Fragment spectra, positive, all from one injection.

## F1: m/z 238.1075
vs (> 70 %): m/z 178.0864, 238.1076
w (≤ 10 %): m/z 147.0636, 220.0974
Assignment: Ion C12H16NO4+, likely [M+H]+ of C12H15NO4; structure open. (p = 0.88). It comes off at 58 s.
Annotated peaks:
238.1076 C12H16NO4+ (precursor)
220.0974 C12H14NO3+ loss of H2O
178.0864 C10H12NO2+ loss of C2H4O2

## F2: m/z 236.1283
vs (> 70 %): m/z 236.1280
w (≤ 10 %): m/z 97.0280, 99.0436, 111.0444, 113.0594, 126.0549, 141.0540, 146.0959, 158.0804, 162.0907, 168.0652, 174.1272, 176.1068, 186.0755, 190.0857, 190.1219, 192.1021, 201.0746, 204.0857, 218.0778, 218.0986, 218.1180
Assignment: Ion formula C13H18NO3+; adduct and structure open. (p = 0.99). It comes off at 59 s.
Candidates, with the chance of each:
Virosine B, O=C1C=C2CC3C(O)CC2(O1)C1CCCCN31 as [M+H]+ 15%
CC1=C(CCC(=O)O)C=C(CCC(=O)O)C(C)N1 as [M+H-H2O]+ 4%
O=C1C=C2CC(O)C3CC2(O1)C1CCCCN31 as [M+H]+ 4%
none of these 77%
Annotated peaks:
236.1280 C13H18NO3+ (precursor)
218.1180 C13H16NO2+ loss of H2O
192.1021 C11H14NO2+ loss of C2H4O
190.1219 C12H16NO+ loss of CH2O2
190.0857 C11H12NO2+ loss of C2H6O
176.1068 C11H14NO+ loss of C2H4O2
174.1272 C12H16N+ loss of CH2O3
168.0652 C8H10NO3+ loss of C5H8
162.0907 C10H12NO+ loss of C3H6O2
158.0804 C7H12NO3+ loss of C6H6
146.0959 C10H12N+ loss of C3H6O3
141.0540 C7H9O3+ loss of C6H9N
126.0549 C6H8NO2+
113.0594 C6H9O2+
111.0444 C6H7O2+
99.0436 C5H7O2+
97.0280 C5H5O2+

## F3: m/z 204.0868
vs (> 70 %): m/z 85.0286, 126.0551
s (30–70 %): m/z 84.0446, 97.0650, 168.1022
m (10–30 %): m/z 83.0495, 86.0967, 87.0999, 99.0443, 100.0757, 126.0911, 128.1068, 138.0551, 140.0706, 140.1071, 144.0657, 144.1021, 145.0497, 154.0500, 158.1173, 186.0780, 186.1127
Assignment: Ion formula C8H14NO5+; adduct and structure open. (p = 1.00). It comes off at 58 s.
Annotated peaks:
154.0500 C7H8NO3+ loss of CH6O2
145.0497 C6H9O4+ loss of C2H5NO
144.0657 C6H10NO3+ loss of C2H4O2
140.0706 C7H10NO2+ loss of CH2O2 + H2O
138.0551 C7H8NO2+ loss of CH6O3
126.0911 C7H12NO+ loss of CH2O4
126.0551 C6H8NO2+ loss of C2H6O3
100.0757 C5H10NO+
99.0443 C5H7O2+
97.0650 C6H9O+
86.0967 C5H12N+
85.0286 C4H5O2+
84.0446 C4H6NO+
83.0495 C5H7O+

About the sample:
Source given for the study: Ocean Environmental Samples
Acquired on: Q Exactive
Method: Q Exactive
Dataset: 220420 EcoHABMBARI0421 EnvMetabOrbi
Repository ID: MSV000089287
